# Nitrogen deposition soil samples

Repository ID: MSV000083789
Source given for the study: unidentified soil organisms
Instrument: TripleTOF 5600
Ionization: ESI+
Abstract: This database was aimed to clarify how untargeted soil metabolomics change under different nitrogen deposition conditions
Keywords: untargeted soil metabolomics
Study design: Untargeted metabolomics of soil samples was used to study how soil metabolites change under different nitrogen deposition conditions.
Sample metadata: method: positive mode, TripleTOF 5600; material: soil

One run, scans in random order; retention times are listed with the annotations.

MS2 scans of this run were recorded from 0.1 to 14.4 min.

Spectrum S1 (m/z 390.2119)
55.056 7
83.051 10
101.062 11
111.046 25 C6H7O2+
129.051 9
155.071 42 C8H11O3+
173.080 74 C8H13O4+
227.131 11
245.140 6 C12H21O5+
373.184 100 C18H29O8+
Result: C18H32NO8+; most likely C18H28O8 as [M+NH4]+. No structure assigned. It comes off at 4.73 min.
Possible structures for C18H28O8 [M+NH4]+ (probability): O=C1CCCCC(=O)OCCOC(=O)CCCCC(=O)OCCCCO1 (in silico): 0.11; none of these: 0.89

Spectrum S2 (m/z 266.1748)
93.071 25 C7H9+
141.073 24
142.081 24
143.081 24
155.088 25
157.101 96 C12H13+
170.106 41
185.132 100 C14H17+
231.138 27 C15H19O2+
231.144 24
Result: Composition C15H24NO3+; not identified further. Likely class: Prenol lipids. It comes off at 4.76 min.
Possible structures for C15H20O3 [M+NH4]+ (probability): Santamarine, C=C1C(=O)OC2C1CCC1(C)C(O)CC=C(C)C21: 0.21; Pseudoivalin, C=C1C(=O)OC2CC(C)=C3CCC(C)(O)C3CC12: 0.05; none of these: 0.74

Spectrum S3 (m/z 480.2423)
69.035 100 C4H5O+
87.046 19
101.060 15 C5H9O2+
155.071 83 C8H11O3+
173.081 33 C8H13O4+
205.104 17
241.108 26 C12H17O5+
259.116 48 C12H19O6+
291.148 34
377.171 24
Result: Composition C21H38NO11+; not identified further. Likely class: Carboxylic acids and derivatives. It comes off at 4.70 min.

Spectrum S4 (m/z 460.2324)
157.103 5
407.188 22 C25H27O5+
425.199 8 C25H29O6+
443.203 100 C25H31O7+
Result: Composition C25H34NO7+; not identified further. It comes off at 4.03 min.

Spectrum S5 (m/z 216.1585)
44.054 17
57.075 3
86.097 100 C5H12N+
89.064 2
101.949 3
116.105 7
128.105 36
170.119 17 C9H16NO2+
174.148 7 C9H20NO2+
Result: Level 2: Ethyl 3-(N-butylacetamido)propionate | C11H21NO3 | [M+H]+ | CCCCN(CCC(=O)OCC)C(C)=O. It comes off at 4.36 min.

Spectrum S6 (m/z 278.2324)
45.035 4
74.062 4 C3H8NO+
88.077 29 C4H10NO+
104.072 4 C4H10NO2+
132.101 10 C6H14NO2+
162.111 4 C7H16NO3+
166.108 6 C6H16NO4+
186.185 60 C11H24NO+
230.211 28 C13H28NO2+
278.232 100 precursor
Result: C14H32NO4+; most likely C14H31NO4 as [M+H]+. No structure assigned. It comes off at 3.93 min.
Possible structures for C14H31NO4 [M+H]+ (probability): CCCCCCCC[N+]([O-])(CCO)CCOCCO (in silico): 0.18; 3-[2,3-dihydroxypropyl(octyl)amino]propane-1,2-diol, CCCCCCCCN(CC(O)CO)CC(O)CO: 0.04; none of these: 0.78

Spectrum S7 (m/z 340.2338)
45.037 21
73.030 58 C3H5O2+
89.061 78 C4H9O2+
101.097 23 C6H13O+
133.087 34 C6H13O3+
145.121 16
239.147 24
251.181 17
295.210 100 C14H31O6+
323.205 17 C15H31O7+
Result: C15H34NO7+; most likely C15H30O7 as [M+NH4]+. No structure assigned. It comes off at 4.24 min.
Possible structures for C15H30O7 [M+NH4]+ (probability): CCCCOCCOCCOCCOCCOCCOC=O (in silico): 0.23; none of these: 0.77

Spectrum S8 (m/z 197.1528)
41.042 33
55.055 74 C4H7+
67.054 71 C5H7+
77.040 34 C6H5+
79.056 30
81.069 55 C6H9+
83.048 26 C5H7O+
83.084 37 C6H11+
91.053 54 C7H7+
95.085 100 C7H11+
Result: Composition C12H21O2+; not identified further. It comes off at 4.60 min.

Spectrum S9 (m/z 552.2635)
69.035 72
155.070 84 C8H11O3+
173.080 39 C8H13O4+
241.102 58 C19H13+
259.116 58 C12H19O6+
309.111 58
341.143 58 C13H25O10+
449.204 53 C20H33O11+
535.234 68 C24H39O13+
552.268 100 precursor
Result: Composition C24H42NO13+; not identified further. Likely class: Carboxylic acids and derivatives. It comes off at 4.62 min.

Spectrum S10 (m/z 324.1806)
46.067 19
107.087 12 C8H11+
119.087 15 C9H11+
142.077 15
149.025 22
157.100 17
173.059 19 C11H9O2+
183.116 19 C14H15+
201.128 23 C14H17O+
229.123 100 C15H17O2+
Result: Composition C17H26NO5+; not identified further. It comes off at 4.46 min.

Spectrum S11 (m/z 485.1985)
195.065 4 C10H11O4+
209.078 6 C9H14NaO4+
213.076 2 C10H13O5+
281.096 4
295.115 12
299.111 9
381.153 13
385.148 4
467.237 1
485.196 100 precursor
Result: C21H34NaO11+; most likely C21H34O11 as [M+Na]+. No structure assigned. It comes off at 4.70 min.
Possible structures for C21H34O11 [M+Na]+ (probability): COC(=O)CC(C)OC(=O)CC(C)OC(=O)CC(C)OC(=O)CC(C)OC(=O)CC(C)O (in silico): 0.23; none of these: 0.77

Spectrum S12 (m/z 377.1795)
69.035 100 C4H5O+
87.038 3
119.068 18
155.068 23
173.075 54
205.106 5 C9H17O5+
Result: Composition C17H29O9+; not identified further. This ion alone may not settle the call. It comes off at 4.26 min.

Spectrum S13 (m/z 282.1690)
91.055 47 C7H7+
105.070 57 C8H9+
145.101 45 C11H13+
155.085 50 C12H11+
157.101 43 C12H13+
173.134 52 C13H17+
183.118 100 C14H15+
201.129 78 C14H17O+
229.123 97 C15H17O2+
247.135 48 C15H19O3+
Result: C15H24NO4+; most likely C15H20O4 as [M+NH4]+. No structure assigned. It comes off at 3.85 min.

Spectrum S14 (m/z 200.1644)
41.042 12
55.056 18 C4H7+
67.056 64 C5H7+
69.071 18 C5H9+
79.055 29 C6H7+
81.071 100 C6H9+
85.065 16 C5H9O+
95.086 91 C7H11+
147.117 11 C11H15+
165.123 11
Result: Composition C11H22NO2+; not identified further. It comes off at 4.05 min.

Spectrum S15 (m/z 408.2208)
69.035 100 C4H5O+
83.050 77 C5H7O+
87.044 34 C4H7O2+
101.059 77 C5H9O2+
155.072 30
169.086 49 C9H13O3+
173.082 39 C8H13O4+
201.113 29 C10H17O4+
219.120 32
305.160 46 C14H25O7+
Result: Composition C18H34NO9+; not identified further. It comes off at 4.67 min.

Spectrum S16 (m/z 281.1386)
41.042 9
57.072 34
85.066 32 C5H9O+
91.054 17 C7H7+
119.050 14 C8H7O+
147.044 100 C9H7O2+
149.022 14 C8H5O3+
150.026 14
151.027 24
265.020 13
Result: C15H21O5+; most likely C15H20O5 as [M+H]+. No structure assigned. It comes off at 4.28 min.

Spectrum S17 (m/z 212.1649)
67.055 59 C5H7+
77.040 55 C6H5+
79.055 95 C6H7+
81.070 100 C6H9+
91.054 65 C7H7+
93.069 52 C7H9+
107.086 55 C8H11+
121.103 51 C9H13+
149.134 51 C11H17+
159.118 42 C12H15+
Result: Composition C12H22NO2+; not identified further. It comes off at 4.25 min.

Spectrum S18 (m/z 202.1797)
55.057 76
69.070 100 C5H9+
81.071 43 C6H9+
83.087 93 C6H11+
93.070 48 C7H9+
95.087 34 C7H11+
97.065 42 C6H9O+
101.950 33
107.085 55 C8H11+
149.134 87 C11H17+
Result: C11H24NO2+; most likely C11H23NO2 as [M+H]+. No structure assigned. It comes off at 3.96 min.
Possible structures for C11H23NO2 [M+H]+ (probability): 11-hydroxyundecanamide, NC(=O)CCCCCCCCCCO: 0.37; 3-hydroxyundecanamide, CCCCCCCCC(O)CC(N)=O: 0.06; none of these: 0.57

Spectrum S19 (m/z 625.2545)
177.052 14 C5H9N2O5+
201.055 10 C12H9O3+
221.082 9 C12H13O4+
308.070 13
325.107 13 C19H17O5+
351.085 48
462.184 10 C34H24NO+
488.175 44
589.192 9
625.250 100 precursor
Result: C36H37N2O8+; most likely C36H36N2O8 as [M+H]+. No structure assigned. It comes off at 4.46 min.
Possible structures for C36H36N2O8 [M+H]+ (probability): Grossamide or its isomer, COc1cc(C2Oc3c(OC)cc(C=CC(=O)NCCc4ccc(O)cc4)cc3C2C(=O)NCCc2ccc(O)cc2)ccc1O: 0.06; COc1cc(C=C(Oc2ccc(C=CC(=O)NCCc3ccc(O)cc3)cc2OC)C(=O)NCCc2ccc(O)cc2)ccc1O: 0.04; COc1cc(C=C(C(=O)NCCc2ccc(O)cc2)C(=Cc2ccc(O)c(OC)c2)C(=O)NCCc2ccc(O)cc2)ccc1O: 0.04; none of these: 0.86
